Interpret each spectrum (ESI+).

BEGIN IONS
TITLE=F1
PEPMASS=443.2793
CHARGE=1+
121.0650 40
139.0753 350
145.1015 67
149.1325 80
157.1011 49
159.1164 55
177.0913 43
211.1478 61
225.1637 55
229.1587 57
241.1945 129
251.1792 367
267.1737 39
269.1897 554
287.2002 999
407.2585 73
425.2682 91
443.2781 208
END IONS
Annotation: The ion is C27H39O5+. (p = 1.00). Eluted at 5.7 min.
Peak assignments: 443.2781 = C27H39O5+ precursor; 425.2682 = C27H37O4+ (loss of H2O); 407.2585 = C27H35O3+ (loss of 2 H2O); 287.2002 = C19H27O2+; 269.1897 = C19H25O+; 251.1792 = C19H23+; 241.1945 = C18H25+; 229.1587 = C16H21O+; 225.1637 = C17H21+; 211.1478 = C16H19+; 177.0913 = C11H13O2+; 159.1164 = C12H15+; 157.1011 = C12H13+; 149.1325 = C11H17+; 145.1015 = C11H13+; 139.0753 = C8H11O2+; 121.0650 = C8H9O+

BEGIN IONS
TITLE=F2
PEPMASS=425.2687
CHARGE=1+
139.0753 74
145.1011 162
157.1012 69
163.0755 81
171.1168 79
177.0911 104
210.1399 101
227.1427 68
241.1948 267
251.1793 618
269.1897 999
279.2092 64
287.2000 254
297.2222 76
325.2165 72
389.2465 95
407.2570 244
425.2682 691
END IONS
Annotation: The ion is C27H37O4+. (p = 0.99). Eluted at 5.8 min.
Peak assignments: 425.2682 = C27H37O4+ precursor; 407.2570 = C27H35O3+ (loss of H2O); 389.2465 = C27H33O2+ (loss of 2 H2O); 325.2165 = C22H29O2+; 297.2222 = C21H29O+; 287.2000 = C19H27O2+; 269.1897 = C19H25O+; 251.1793 = C19H23+; 241.1948 = C18H25+; 227.1427 = C16H19O+; 210.1399 = C16H18+•; 177.0911 = C11H13O2+; 171.1168 = C13H15+; 163.0755 = C10H11O2+; 157.1012 = C12H13+; 145.1011 = C11H13+; 139.0753 = C8H11O2+

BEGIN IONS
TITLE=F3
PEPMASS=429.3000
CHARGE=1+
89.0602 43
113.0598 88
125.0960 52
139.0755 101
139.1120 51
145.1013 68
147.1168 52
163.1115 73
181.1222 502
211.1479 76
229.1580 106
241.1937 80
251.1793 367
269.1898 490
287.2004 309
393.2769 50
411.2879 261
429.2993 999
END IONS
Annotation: The ion is C27H41O4+. (p = 1.00). Eluted at 5.7 min.
Peak assignments: 429.2993 = C27H41O4+ precursor; 411.2879 = C27H39O3+ (loss of H2O); 287.2004 = C19H27O2+; 269.1898 = C19H25O+; 251.1793 = C19H23+; 229.1580 = C16H21O+; 211.1479 = C16H19+; 181.1222 = C11H17O2+; 163.1115 = C11H15O+; 147.1168 = C11H15+; 145.1013 = C11H13+; 139.1120 = C9H15O+; 139.0755 = C8H11O2+; 125.0960 = C8H13O+; 113.0598 = C6H9O2+

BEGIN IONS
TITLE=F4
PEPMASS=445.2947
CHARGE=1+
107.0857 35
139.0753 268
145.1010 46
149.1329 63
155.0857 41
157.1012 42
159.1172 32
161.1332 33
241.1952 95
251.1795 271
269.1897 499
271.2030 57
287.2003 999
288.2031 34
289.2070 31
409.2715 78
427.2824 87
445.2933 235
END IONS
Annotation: The ion is C27H41O5+. Likely class: Steroids and steroid derivatives. (p = 1.00). Eluted at 5.8 min.
Peak assignments: 445.2933 = C27H41O5+ precursor; 427.2824 = C27H39O4+ (loss of H2O); 287.2003 = C19H27O2+; 269.1897 = C19H25O+; 251.1795 = C19H23+; 241.1952 = C18H25+; 157.1012 = C12H13+; 155.0857 = C12H11+; 149.1329 = C11H17+; 145.1010 = C11H13+; 139.0753 = C8H11O2+

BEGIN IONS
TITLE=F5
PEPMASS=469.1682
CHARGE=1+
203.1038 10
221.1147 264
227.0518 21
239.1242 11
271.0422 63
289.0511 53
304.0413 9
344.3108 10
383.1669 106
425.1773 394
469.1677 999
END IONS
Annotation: Likely formula C20H30O11 ([M+Na]+, ion C20H30NaO11+). (p = 0.90). Eluted at 5.7 min.
Peak assignments: 469.1677 = C20H30NaO11+ precursor; 425.1773 = C19H30NaO9+ (loss of CO2); 383.1669 = C17H28NaO8+ (loss of C3H2O3); 271.0422 = C9H12NaO8+; 227.0518 = C8H12NaO6+; 221.1147 = C11H18NaO3+

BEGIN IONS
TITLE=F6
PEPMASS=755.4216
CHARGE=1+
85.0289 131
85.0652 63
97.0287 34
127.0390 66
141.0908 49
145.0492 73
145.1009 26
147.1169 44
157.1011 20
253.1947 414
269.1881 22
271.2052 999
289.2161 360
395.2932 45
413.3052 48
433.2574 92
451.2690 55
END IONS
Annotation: The ion is C39H63O14+. Likely class: Steroids and steroid derivatives. (p = 0.99). Eluted at 5.8 min.
Peak assignments: 451.2690 = C25H39O7+; 433.2574 = C25H37O6+; 413.3052 = C27H41O3+; 395.2932 = C27H39O2+; 289.2161 = C19H29O2+; 271.2052 = C19H27O+; 253.1947 = C19H25+; 147.1169 = C11H15+; 145.0492 = C6H9O4+; 141.0908 = C8H13O2+; 127.0390 = C6H7O3+; 85.0652 = C5H9O+; 85.0289 = C4H5O2+

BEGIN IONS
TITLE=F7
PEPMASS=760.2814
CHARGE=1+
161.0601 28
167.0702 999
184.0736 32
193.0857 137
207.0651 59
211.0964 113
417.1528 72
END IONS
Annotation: No annotation. Eluted at 5.7 min.

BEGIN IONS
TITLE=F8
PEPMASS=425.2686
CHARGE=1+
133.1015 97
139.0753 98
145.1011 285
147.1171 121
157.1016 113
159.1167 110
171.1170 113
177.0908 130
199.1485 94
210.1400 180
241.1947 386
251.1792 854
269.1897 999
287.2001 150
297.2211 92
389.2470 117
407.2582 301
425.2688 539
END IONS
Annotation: The ion is C27H37O4+. (p = 0.99). Eluted at 5.7 min.
Peak assignments: 425.2688 = C27H37O4+ precursor; 407.2582 = C27H35O3+ (loss of H2O); 389.2470 = C27H33O2+ (loss of 2 H2O); 297.2211 = C21H29O+; 287.2001 = C19H27O2+; 269.1897 = C19H25O+; 251.1792 = C19H23+; 241.1947 = C18H25+; 210.1400 = C16H18+•; 199.1485 = C15H19+; 177.0908 = C11H13O2+; 171.1170 = C13H15+; 159.1167 = C12H15+; 157.1016 = C12H13+; 147.1171 = C11H15+; 145.1011 = C11H13+; 139.0753 = C8H11O2+; 133.1015 = C10H13+

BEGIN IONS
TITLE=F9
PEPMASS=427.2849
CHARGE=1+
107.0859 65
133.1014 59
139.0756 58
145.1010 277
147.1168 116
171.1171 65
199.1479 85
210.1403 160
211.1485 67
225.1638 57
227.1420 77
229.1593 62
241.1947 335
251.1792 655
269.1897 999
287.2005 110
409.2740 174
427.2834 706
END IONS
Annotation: The ion is C27H39O4+. (p = 0.99). Eluted at 5.9 min.
Peak assignments: 427.2834 = C27H39O4+ precursor; 409.2740 = C27H37O3+ (loss of H2O); 287.2005 = C19H27O2+; 269.1897 = C19H25O+; 251.1792 = C19H23+; 241.1947 = C18H25+; 229.1593 = C16H21O+; 225.1638 = C17H21+; 211.1485 = C16H19+; 210.1403 = C16H18+•; 199.1479 = C15H19+; 171.1171 = C13H15+; 147.1168 = C11H15+; 145.1010 = C11H13+; 139.0756 = C8H11O2+; 133.1014 = C10H13+; 107.0859 = C8H11+

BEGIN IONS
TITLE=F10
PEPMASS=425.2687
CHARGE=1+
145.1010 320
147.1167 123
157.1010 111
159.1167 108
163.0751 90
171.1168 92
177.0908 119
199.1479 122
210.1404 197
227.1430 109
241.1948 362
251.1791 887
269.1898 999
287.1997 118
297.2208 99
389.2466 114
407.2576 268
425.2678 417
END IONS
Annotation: The ion is C27H37O4+. (p = 0.99). Eluted at 5.7 min.
Peak assignments: 425.2678 = C27H37O4+ precursor; 407.2576 = C27H35O3+ (loss of H2O); 389.2466 = C27H33O2+ (loss of 2 H2O); 297.2208 = C21H29O+; 287.1997 = C19H27O2+; 269.1898 = C19H25O+; 251.1791 = C19H23+; 241.1948 = C18H25+; 227.1430 = C16H19O+; 210.1404 = C16H18+•; 199.1479 = C15H19+; 177.0908 = C11H13O2+; 171.1168 = C13H15+; 163.0751 = C10H11O2+; 159.1167 = C12H15+; 157.1010 = C12H13+; 147.1167 = C11H15+; 145.1010 = C11H13+

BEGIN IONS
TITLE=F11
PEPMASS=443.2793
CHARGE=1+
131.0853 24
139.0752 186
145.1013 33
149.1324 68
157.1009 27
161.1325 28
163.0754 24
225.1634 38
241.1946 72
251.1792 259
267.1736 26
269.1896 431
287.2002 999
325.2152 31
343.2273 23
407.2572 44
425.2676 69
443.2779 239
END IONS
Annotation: The ion is C27H39O5+. (p = 1.00). Eluted at 5.8 min.
Peak assignments: 443.2779 = C27H39O5+ precursor; 425.2676 = C27H37O4+ (loss of H2O); 407.2572 = C27H35O3+ (loss of 2 H2O); 287.2002 = C19H27O2+; 269.1896 = C19H25O+; 251.1792 = C19H23+; 241.1946 = C18H25+; 149.1324 = C11H17+; 139.0752 = C8H11O2+

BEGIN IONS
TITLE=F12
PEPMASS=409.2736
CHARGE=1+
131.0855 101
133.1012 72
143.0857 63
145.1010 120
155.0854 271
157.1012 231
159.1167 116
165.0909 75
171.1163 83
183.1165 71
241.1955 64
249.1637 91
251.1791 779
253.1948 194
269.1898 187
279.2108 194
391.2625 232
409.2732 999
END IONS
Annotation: The ion is C27H37O3+. Likely class: Steroids and steroid derivatives. (p = 1.00). Eluted at 5.8 min.
Peak assignments: 409.2732 = C27H37O3+ precursor; 391.2625 = C27H35O2+ (loss of H2O); 279.2108 = C21H27+; 269.1898 = C19H25O+; 253.1948 = C19H25+; 251.1791 = C19H23+; 249.1637 = C19H21+; 241.1955 = C18H25+; 183.1165 = C14H15+; 171.1163 = C13H15+; 165.0909 = C10H13O2+; 159.1167 = C12H15+; 157.1012 = C12H13+; 155.0854 = C12H11+; 145.1010 = C11H13+; 143.0857 = C11H11+; 133.1012 = C10H13+; 131.0855 = C10H11+

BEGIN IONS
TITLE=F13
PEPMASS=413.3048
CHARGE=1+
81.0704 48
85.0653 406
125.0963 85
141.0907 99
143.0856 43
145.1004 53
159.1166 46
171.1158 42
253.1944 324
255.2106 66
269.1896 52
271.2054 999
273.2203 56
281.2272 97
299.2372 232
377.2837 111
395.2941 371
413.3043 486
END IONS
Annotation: The ion is C27H41O3+. Likely class: Steroids and steroid derivatives. (p = 0.99). Eluted at 5.8 min.
Peak assignments: 413.3043 = C27H41O3+ precursor; 395.2941 = C27H39O2+ (loss of H2O); 377.2837 = C27H37O+ (loss of 2 H2O); 299.2372 = C21H31O+; 281.2272 = C21H29+; 273.2203 = C19H29O+; 271.2054 = C19H27O+; 269.1896 = C19H25O+; 255.2106 = C19H27+; 253.1944 = C19H25+; 159.1166 = C12H15+; 145.1004 = C11H13+; 143.0856 = C11H11+; 141.0907 = C8H13O2+; 125.0963 = C8H13O+; 85.0653 = C5H9O+; 81.0704 = C6H9+

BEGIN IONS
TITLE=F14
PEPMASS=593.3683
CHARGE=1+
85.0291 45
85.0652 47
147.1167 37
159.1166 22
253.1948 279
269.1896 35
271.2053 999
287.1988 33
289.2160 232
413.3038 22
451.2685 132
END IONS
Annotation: Likely formula C33H52O9 ([M+H]+, ion C33H53O9+). Likely class: Steroids and steroid derivatives. (p = 0.97). Eluted at 5.8 min.
Peak assignments: 451.2685 = C25H39O7+; 289.2160 = C19H29O2+; 271.2053 = C19H27O+; 253.1948 = C19H25+; 85.0652 = C5H9O+; 85.0291 = C4H5O2+

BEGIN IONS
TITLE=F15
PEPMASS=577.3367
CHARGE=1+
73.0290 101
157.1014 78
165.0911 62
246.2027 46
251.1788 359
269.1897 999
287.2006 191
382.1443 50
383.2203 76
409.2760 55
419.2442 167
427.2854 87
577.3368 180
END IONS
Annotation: The ion is C32H49O9+. Likely class: Steroids and steroid derivatives. (p = 0.99). Eluted at 5.8 min.
Peak assignments: 577.3368 = C32H49O9+ precursor; 427.2854 = C27H39O4+; 419.2442 = C24H35O6+; 409.2760 = C27H37O3+; 383.2203 = C24H31O4+; 287.2006 = C19H27O2+; 269.1897 = C19H25O+; 251.1788 = C19H23+; 165.0911 = C10H13O2+; 157.1014 = C12H13+; 73.0290 = C3H5O2+

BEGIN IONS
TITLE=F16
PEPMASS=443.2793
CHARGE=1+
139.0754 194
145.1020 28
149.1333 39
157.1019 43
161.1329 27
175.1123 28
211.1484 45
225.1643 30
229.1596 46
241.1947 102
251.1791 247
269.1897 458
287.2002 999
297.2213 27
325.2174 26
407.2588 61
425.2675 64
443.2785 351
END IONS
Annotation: The ion is C27H39O5+. (p = 1.00). Eluted at 5.8 min.
Peak assignments: 443.2785 = C27H39O5+ precursor; 425.2675 = C27H37O4+ (loss of H2O); 407.2588 = C27H35O3+ (loss of 2 H2O); 287.2002 = C19H27O2+; 269.1897 = C19H25O+; 251.1791 = C19H23+; 241.1947 = C18H25+; 229.1596 = C16H21O+; 211.1484 = C16H19+; 157.1019 = C12H13+; 139.0754 = C8H11O2+

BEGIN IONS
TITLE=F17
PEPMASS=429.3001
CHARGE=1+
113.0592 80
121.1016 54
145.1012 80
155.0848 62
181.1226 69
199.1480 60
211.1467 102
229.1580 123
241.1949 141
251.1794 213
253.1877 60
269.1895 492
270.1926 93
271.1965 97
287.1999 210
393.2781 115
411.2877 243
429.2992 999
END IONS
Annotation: The ion is C27H41O4+. (p = 1.00). Eluted at 5.8 min.
Peak assignments: 429.2992 = C27H41O4+ precursor; 411.2877 = C27H39O3+ (loss of H2O); 393.2781 = C27H37O2+ (loss of 2 H2O); 287.1999 = C19H27O2+; 269.1895 = C19H25O+; 251.1794 = C19H23+; 241.1949 = C18H25+; 229.1580 = C16H21O+; 199.1480 = C15H19+; 181.1226 = C11H17O2+; 155.0848 = C12H11+; 145.1012 = C11H13+; 121.1016 = C9H13+; 113.0592 = C6H9O2+

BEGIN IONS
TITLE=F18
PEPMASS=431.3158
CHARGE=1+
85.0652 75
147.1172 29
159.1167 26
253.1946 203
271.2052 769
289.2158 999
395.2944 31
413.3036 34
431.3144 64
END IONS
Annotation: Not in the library, but it fragments like Chlorogenin (CC1CCC2(OC1)OC1CC3C4CC(O)C5CC(O)CCC5(C)C4CCC3(C)C1C2C) offset by -2.0157 = -H2. So [M+H]+ of C27H42O4. Probably two fewer hydrogens (one more ring or double bond); the site is not known. The scaffold is a hypothesis. Eluted at 5.8 min.
Peak assignments: 431.3144 = C27H43O4+ precursor; 413.3036 = C27H41O3+ (loss of H2O); 395.2944 = C27H39O2+ (loss of 2 H2O); 289.2158 = C19H29O2+; 271.2052 = C19H27O+; 253.1946 = C19H25+; 159.1167 = C12H15+

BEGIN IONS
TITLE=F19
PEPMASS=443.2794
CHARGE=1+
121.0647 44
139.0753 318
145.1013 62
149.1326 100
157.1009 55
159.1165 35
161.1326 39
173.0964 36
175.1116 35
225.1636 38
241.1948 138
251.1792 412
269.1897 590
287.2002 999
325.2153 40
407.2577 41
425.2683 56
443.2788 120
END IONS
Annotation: The ion is C27H39O5+. (p = 1.00). Eluted at 5.7 min.
Peak assignments: 443.2788 = C27H39O5+ precursor; 425.2683 = C27H37O4+ (loss of H2O); 407.2577 = C27H35O3+ (loss of 2 H2O); 287.2002 = C19H27O2+; 269.1897 = C19H25O+; 251.1792 = C19H23+; 241.1948 = C18H25+; 157.1009 = C12H13+; 149.1326 = C11H17+; 145.1013 = C11H13+; 139.0753 = C8H11O2+; 121.0647 = C8H9O+

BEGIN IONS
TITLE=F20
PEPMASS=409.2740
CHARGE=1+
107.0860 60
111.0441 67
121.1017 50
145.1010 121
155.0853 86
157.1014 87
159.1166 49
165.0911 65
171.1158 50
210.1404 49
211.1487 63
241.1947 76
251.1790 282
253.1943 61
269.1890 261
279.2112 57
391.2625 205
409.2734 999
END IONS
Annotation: The ion is C27H37O3+. (p = 1.00). Eluted at 5.8 min.
Peak assignments: 409.2734 = C27H37O3+ precursor; 391.2625 = C27H35O2+ (loss of H2O); 279.2112 = C21H27+; 269.1890 = C19H25O+; 253.1943 = C19H25+; 251.1790 = C19H23+; 241.1947 = C18H25+; 211.1487 = C16H19+; 210.1404 = C16H18+•; 165.0911 = C10H13O2+; 159.1166 = C12H15+; 157.1014 = C12H13+; 155.0853 = C12H11+; 145.1010 = C11H13+; 121.1017 = C9H13+; 111.0441 = C6H7O2+; 107.0860 = C8H11+

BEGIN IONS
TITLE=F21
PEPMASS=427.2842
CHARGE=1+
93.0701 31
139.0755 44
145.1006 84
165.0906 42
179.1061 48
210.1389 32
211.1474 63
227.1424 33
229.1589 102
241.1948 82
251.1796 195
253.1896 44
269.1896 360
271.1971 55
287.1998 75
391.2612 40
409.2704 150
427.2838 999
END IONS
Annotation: The ion is C27H39O4+. (p = 0.99). Eluted at 5.8 min.
Peak assignments: 427.2838 = C27H39O4+ precursor; 287.1998 = C19H27O2+; 269.1896 = C19H25O+; 251.1796 = C19H23+; 241.1948 = C18H25+; 229.1589 = C16H21O+; 227.1424 = C16H19O+; 211.1474 = C16H19+; 179.1061 = C11H15O2+; 165.0906 = C10H13O2+; 145.1006 = C11H13+; 139.0755 = C8H11O2+; 93.0701 = C7H9+

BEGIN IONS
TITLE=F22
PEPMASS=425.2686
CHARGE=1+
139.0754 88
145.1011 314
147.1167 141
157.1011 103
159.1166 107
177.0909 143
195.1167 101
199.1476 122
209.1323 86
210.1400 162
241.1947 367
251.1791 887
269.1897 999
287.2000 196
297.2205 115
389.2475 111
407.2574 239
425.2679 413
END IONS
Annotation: The ion is C27H37O4+. (p = 0.99). Eluted at 5.8 min.
Peak assignments: 425.2679 = C27H37O4+ precursor; 407.2574 = C27H35O3+ (loss of H2O); 389.2475 = C27H33O2+ (loss of 2 H2O); 297.2205 = C21H29O+; 287.2000 = C19H27O2+; 269.1897 = C19H25O+; 251.1791 = C19H23+; 241.1947 = C18H25+; 210.1400 = C16H18+•; 209.1323 = C16H17+; 199.1476 = C15H19+; 195.1167 = C15H15+; 177.0909 = C11H13O2+; 159.1166 = C12H15+; 157.1011 = C12H13+; 147.1167 = C11H15+; 145.1011 = C11H13+; 139.0754 = C8H11O2+

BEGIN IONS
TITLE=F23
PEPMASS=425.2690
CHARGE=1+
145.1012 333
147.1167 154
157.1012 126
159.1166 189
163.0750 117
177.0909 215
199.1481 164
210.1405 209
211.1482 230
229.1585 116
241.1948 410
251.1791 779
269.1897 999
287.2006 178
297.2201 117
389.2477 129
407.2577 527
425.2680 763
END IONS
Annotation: The ion is C27H37O4+. (p = 0.99). Eluted at 5.7 min.
Peak assignments: 425.2680 = C27H37O4+ precursor; 407.2577 = C27H35O3+ (loss of H2O); 389.2477 = C27H33O2+ (loss of 2 H2O); 297.2201 = C21H29O+; 287.2006 = C19H27O2+; 269.1897 = C19H25O+; 251.1791 = C19H23+; 241.1948 = C18H25+; 229.1585 = C16H21O+; 211.1482 = C16H19+; 210.1405 = C16H18+•; 199.1481 = C15H19+; 177.0909 = C11H13O2+; 163.0750 = C10H11O2+; 159.1166 = C12H15+; 157.1012 = C12H13+; 147.1167 = C11H15+; 145.1012 = C11H13+

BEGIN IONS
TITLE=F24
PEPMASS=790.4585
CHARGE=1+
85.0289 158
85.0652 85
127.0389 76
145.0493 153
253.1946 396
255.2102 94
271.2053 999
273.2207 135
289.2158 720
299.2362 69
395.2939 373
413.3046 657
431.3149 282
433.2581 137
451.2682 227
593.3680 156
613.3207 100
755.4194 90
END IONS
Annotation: Likely formula C39H64O15 ([M+NH4]+, ion C39H68NO15+). Likely class: Steroids and steroid derivatives. (p = 1.00). Eluted at 5.8 min.
Peak assignments: 755.4194 = C39H63O14+ (loss of H2O + NH3); 613.3207 = C31H49O12+; 593.3680 = C33H53O9+; 451.2682 = C25H39O7+; 433.2581 = C25H37O6+; 431.3149 = C27H43O4+; 413.3046 = C27H41O3+; 395.2939 = C27H39O2+; 299.2362 = C21H31O+; 289.2158 = C19H29O2+; 273.2207 = C19H29O+; 271.2053 = C19H27O+; 255.2102 = C19H27+; 253.1946 = C19H25+; 145.0493 = C6H9O4+; 127.0389 = C6H7O3+; 85.0652 = C5H9O+; 85.0289 = C4H5O2+

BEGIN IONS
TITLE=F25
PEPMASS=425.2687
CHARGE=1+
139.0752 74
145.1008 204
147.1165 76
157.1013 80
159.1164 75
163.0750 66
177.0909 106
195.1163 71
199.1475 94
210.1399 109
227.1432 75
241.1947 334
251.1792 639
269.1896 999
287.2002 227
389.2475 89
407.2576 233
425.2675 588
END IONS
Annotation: The ion is C27H37O4+. (p = 0.99). Eluted at 5.8 min.
Peak assignments: 425.2675 = C27H37O4+ precursor; 407.2576 = C27H35O3+ (loss of H2O); 389.2475 = C27H33O2+ (loss of 2 H2O); 287.2002 = C19H27O2+; 269.1896 = C19H25O+; 251.1792 = C19H23+; 241.1947 = C18H25+; 227.1432 = C16H19O+; 210.1399 = C16H18+•; 199.1475 = C15H19+; 195.1163 = C15H15+; 177.0909 = C11H13O2+; 163.0750 = C10H11O2+; 159.1164 = C12H15+; 157.1013 = C12H13+; 147.1165 = C11H15+; 145.1008 = C11H13+; 139.0752 = C8H11O2+

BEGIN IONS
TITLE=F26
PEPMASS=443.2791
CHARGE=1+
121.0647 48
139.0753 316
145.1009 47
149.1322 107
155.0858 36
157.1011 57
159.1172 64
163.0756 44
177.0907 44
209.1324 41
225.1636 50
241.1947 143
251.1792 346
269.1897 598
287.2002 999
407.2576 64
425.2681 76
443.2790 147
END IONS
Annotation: The ion is C27H39O5+. (p = 1.00). Eluted at 5.8 min.
Peak assignments: 443.2790 = C27H39O5+ precursor; 425.2681 = C27H37O4+ (loss of H2O); 407.2576 = C27H35O3+ (loss of 2 H2O); 287.2002 = C19H27O2+; 269.1897 = C19H25O+; 251.1792 = C19H23+; 241.1947 = C18H25+; 225.1636 = C17H21+; 209.1324 = C16H17+; 177.0907 = C11H13O2+; 163.0756 = C10H11O2+; 159.1172 = C12H15+; 157.1011 = C12H13+; 149.1322 = C11H17+; 145.1009 = C11H13+; 139.0753 = C8H11O2+; 121.0647 = C8H9O+

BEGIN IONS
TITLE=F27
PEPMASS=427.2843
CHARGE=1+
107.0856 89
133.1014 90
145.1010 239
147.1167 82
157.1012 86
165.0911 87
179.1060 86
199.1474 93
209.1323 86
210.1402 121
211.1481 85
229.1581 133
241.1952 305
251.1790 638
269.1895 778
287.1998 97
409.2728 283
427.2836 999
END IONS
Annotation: The ion is C27H39O4+. (p = 0.99). Eluted at 5.8 min.
Peak assignments: 427.2836 = C27H39O4+ precursor; 409.2728 = C27H37O3+ (loss of H2O); 287.1998 = C19H27O2+; 269.1895 = C19H25O+; 251.1790 = C19H23+; 241.1952 = C18H25+; 229.1581 = C16H21O+; 211.1481 = C16H19+; 210.1402 = C16H18+•; 209.1323 = C16H17+; 199.1474 = C15H19+; 179.1060 = C11H15O2+; 165.0911 = C10H13O2+; 157.1012 = C12H13+; 147.1167 = C11H15+; 145.1010 = C11H13+; 133.1014 = C10H13+; 107.0856 = C8H11+

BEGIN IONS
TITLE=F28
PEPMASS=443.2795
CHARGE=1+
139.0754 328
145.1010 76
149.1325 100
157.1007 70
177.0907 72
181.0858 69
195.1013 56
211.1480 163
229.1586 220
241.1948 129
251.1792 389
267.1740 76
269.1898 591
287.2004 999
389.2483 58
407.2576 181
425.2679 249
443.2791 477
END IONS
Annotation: The ion is C27H39O5+. (p = 1.00). Eluted at 5.7 min.
Peak assignments: 443.2791 = C27H39O5+ precursor; 425.2679 = C27H37O4+ (loss of H2O); 407.2576 = C27H35O3+ (loss of 2 H2O); 389.2483 = C27H33O2+ (loss of 3 H2O); 287.2004 = C19H27O2+; 269.1898 = C19H25O+; 267.1740 = C19H23O+; 251.1792 = C19H23+; 241.1948 = C18H25+; 229.1586 = C16H21O+; 211.1480 = C16H19+; 195.1013 = C11H15O3+; 181.0858 = C10H13O3+; 177.0907 = C11H13O2+; 157.1007 = C12H13+; 149.1325 = C11H17+; 145.1010 = C11H13+; 139.0754 = C8H11O2+

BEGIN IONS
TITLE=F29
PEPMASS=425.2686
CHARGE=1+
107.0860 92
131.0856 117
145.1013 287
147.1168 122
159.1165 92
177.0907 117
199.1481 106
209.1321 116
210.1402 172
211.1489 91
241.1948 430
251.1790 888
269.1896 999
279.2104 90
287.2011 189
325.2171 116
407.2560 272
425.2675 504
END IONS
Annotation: The ion is C27H37O4+. (p = 0.99). Eluted at 5.8 min.
Peak assignments: 425.2675 = C27H37O4+ precursor; 325.2171 = C22H29O2+; 287.2011 = C19H27O2+; 279.2104 = C21H27+; 269.1896 = C19H25O+; 251.1790 = C19H23+; 241.1948 = C18H25+; 211.1489 = C16H19+; 210.1402 = C16H18+•; 209.1321 = C16H17+; 199.1481 = C15H19+; 177.0907 = C11H13O2+; 159.1165 = C12H15+; 147.1168 = C11H15+; 145.1013 = C11H13+; 131.0856 = C10H11+; 107.0860 = C8H11+

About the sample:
Sample origin: Sansevieria cylindrica
Mass spectrometer: Orbitrap Fusion
Setting: botanical garden, adult live plants
Material: leaf
Dataset: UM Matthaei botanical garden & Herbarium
